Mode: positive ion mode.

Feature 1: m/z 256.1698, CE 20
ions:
  - [89.060, 2.8]
  - [133.086, 2.8]
  - [167.086, 100.0, "C13H11+ loss of C4H11NO"]
  - [239.149, 2.6]
ID: Ion formula C17H22NO+; adduct and structure open. Estimated probability 0.99.

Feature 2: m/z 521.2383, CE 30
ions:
  - [85.028, 4.7, "C4H5O2+"]
  - [121.065, 5.9, "C8H9O+"]
  - [141.018, 6.8, "C6H5O4+"]
  - [309.185, 7.5, "C21H25O2+"]
  - [327.158, 4.7]
  - [327.195, 10.0]
  - [345.098, 26.8, "C18H17O7+ loss of C9H20O3"]
  - [345.166, 8.8]
  - [345.206, 100.0, "C21H29O4+ loss of C6H8O6"]
  - [521.236, 4.0, "precursor"]
ID: Likely formula C27H36O10 ([M+H]+, ion C27H37O10+). Estimated probability 0.93.
Ranked candidates for C27H36O10 [M+H]+: CC12CCC(=O)C=C1CCC1C2C(=O)CC2(C)C(C(=O)COC3OC(C(=O)O)C(O)C(O)C3O)CCC12 (in silico) 19%; CC12CCC(=O)C=C1C(=O)CC1C2CCC2(C)C(C(=O)COC3OC(C(=O)O)C(O)C(O)C3O)CCC12 5%; other 76%

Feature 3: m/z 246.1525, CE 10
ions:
  - [107.086, 2.4]
  - [109.101, 12.5, "C8H13+ loss of C4H11NO2S"]
  - [133.101, 4.4, "C10H13+ loss of C2H11NO2S"]
  - [151.112, 6.9, "C10H15O+ loss of C2H9NOS"]
  - [169.122, 2.5]
  - [201.095, 3.9]
  - [223.064, 8.1]
  - [228.069, 2.8]
  - [229.126, 100.0, "C12H21O2S+ loss of NH3"]
  - [246.153, 32.0, "precursor"]
ID: Ion formula C12H24NO2S+; adduct and structure open. Estimated probability 0.97.

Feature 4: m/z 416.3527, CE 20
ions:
  - [139.111, 7.6, "C9H15O+"]
  - [141.018, 6.6]
  - [149.096, 8.0, "C10H13O+"]
  - [205.159, 56.4, "C14H21O+"]
  - [223.169, 66.2, "C14H23O2+ loss of C13H23N"]
  - [240.196, 6.9, "C14H26NO2+ loss of C13H20"]
  - [241.180, 10.2]
  - [381.190, 7.3]
  - [398.117, 9.2]
  - [416.352, 100.0, "precursor"]
ID: Ion formula C27H46NO2+; adduct and structure open. Estimated probability 0.97.

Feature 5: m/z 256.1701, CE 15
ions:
  - [167.086, 100.0, "C13H11+ loss of C4H11NO"]
  - [239.149, 3.8]
ID: Ion formula C17H22NO+; adduct and structure open. Estimated probability 0.99.

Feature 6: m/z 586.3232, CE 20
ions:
  - [114.066, 6.8]
  - [185.097, 7.7, "C13H13O+"]
  - [231.102, 17.6, "C14H15O3+"]
  - [271.206, 24.4, "C19H27O+"]
  - [288.160, 8.1, "C17H22NO3+"]
  - [313.217, 15.2, "C21H29O2+"]
  - [331.227, 100.0, "C21H31O3+"]
  - [349.238, 19.2, "C21H33O4+"]
  - [465.186, 16.9]
  - [489.249, 6.4, "C27H37O8+ loss of C2H11NO3"]
ID: Ion formula C29H48NO11+; adduct and structure open. Estimated probability 0.92.

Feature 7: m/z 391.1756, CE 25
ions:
  - [114.066, 9.6]
  - [141.019, 8.1, "C6H5O4+"]
  - [149.024, 17.3, "C8H5O3+"]
  - [173.096, 6.1, "C12H13O+"]
  - [178.226, 8.0]
  - [213.128, 8.0, "C15H17O+ loss of C6H10O6"]
  - [215.107, 7.4, "C14H15O2+ loss of C7H12O5"]
  - [215.144, 100.0, "C15H19O+ loss of C6H8O6"]
  - [373.168, 7.4]
  - [391.176, 31.7, "precursor"]
ID: Ion formula C21H27O7+; adduct and structure open. Estimated probability 0.97.

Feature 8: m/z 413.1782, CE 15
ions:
  - [168.138, 3.7]
  - [201.163, 2.8]
  - [217.032, 3.4]
  - [219.138, 5.5, "C14H19O2+ loss of C4H11NaO7"]
  - [219.174, 3.1]
  - [237.146, 100.0, "C12H22NaO3+ loss of C6H8O6"]
  - [237.184, 4.7, "C15H25O2+ loss of C3H5NaO7"]
  - [333.188, 4.7]
  - [395.167, 6.4]
  - [413.177, 83.4, "precursor"]
ID: Likely formula C18H30O9 ([M+Na]+, ion C18H30NaO9+). Estimated probability 0.93.

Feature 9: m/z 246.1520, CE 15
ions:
  - [107.085, 13.1, "C8H11+ loss of C4H13NO2S"]
  - [109.101, 39.0, "C8H13+ loss of C4H11NO2S"]
  - [133.101, 19.8, "C10H13+ loss of C2H11NO2S"]
  - [151.111, 15.7, "C10H15O+ loss of C2H9NOS"]
  - [182.063, 16.2]
  - [183.084, 14.2, "C10H15OS+ loss of C2H9NO"]
  - [201.094, 28.7, "C10H17O2S+ loss of C2H7N"]
  - [223.064, 25.3]
  - [228.068, 15.0]
  - [229.126, 100.0, "C12H21O2S+ loss of NH3"]
ID: Ion formula C12H24NO2S+; adduct and structure open. Estimated probability 0.97.

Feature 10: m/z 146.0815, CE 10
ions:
  - [86.060, 6.1, "C4H8NO+ loss of C2H4O2"]
  - [100.048, 2.4]
  - [100.076, 11.8, "C5H10NO+ loss of CH2O2"]
  - [118.065, 2.8]
  - [119.976, 2.3]
  - [128.042, 2.2]
  - [128.071, 6.3, "C6H10NO2+ loss of H2O"]
  - [129.055, 2.0, "C6H9O3+ loss of NH3"]
  - [141.026, 2.9]
  - [146.081, 100.0, "precursor"]
ID: Ion formula C6H12NO3+; adduct and structure open. Estimated probability 1.00.

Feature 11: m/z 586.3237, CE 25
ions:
  - [114.066, 12.0]
  - [271.207, 35.6, "C19H27O+"]
  - [313.217, 19.6, "C21H29O2+"]
  - [331.228, 100.0, "C21H31O3+"]
  - [348.227, 7.0]
  - [349.238, 19.7, "C21H33O4+"]
  - [410.200, 6.4]
  - [422.155, 7.3]
  - [465.186, 24.6]
  - [489.251, 6.4]
ID: Ion formula C29H48NO11+; adduct and structure open. Estimated probability 0.92.

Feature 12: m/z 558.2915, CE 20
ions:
  - [158.117, 6.5, "C8H16NO2+"]
  - [227.098, 4.5]
  - [317.212, 4.6, "C20H29O3+"]
  - [329.212, 22.8, "C21H29O3+"]
  - [347.222, 100.0, "C21H31O4+"]
  - [365.232, 61.0, "C21H33O5+ loss of C6H11NO6"]
  - [382.127, 5.5]
  - [382.261, 7.8]
  - [428.204, 4.5]
  - [558.295, 6.0, "precursor"]
ID: Likely formula C27H40O11 ([M+NH4]+, ion C27H44NO11+). Estimated probability 0.92.
Ranked candidates for C27H40O11 [M+NH4]+: CC12CCC(O)CC1CCC1C2C(=O)CC2(C)C1CCC2(O)C(=O)COC1OC(C(=O)O)C(O)C(O)C1O 5%; CC12CCC(OC3OC(C(=O)O)C(O)C(O)C3O)CC1CCC1C2C(=O)CC2(C)C1CCC2(O)C(=O)CO 5%; other 90%

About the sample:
Species named by the depositors: Homo sapiens
Study: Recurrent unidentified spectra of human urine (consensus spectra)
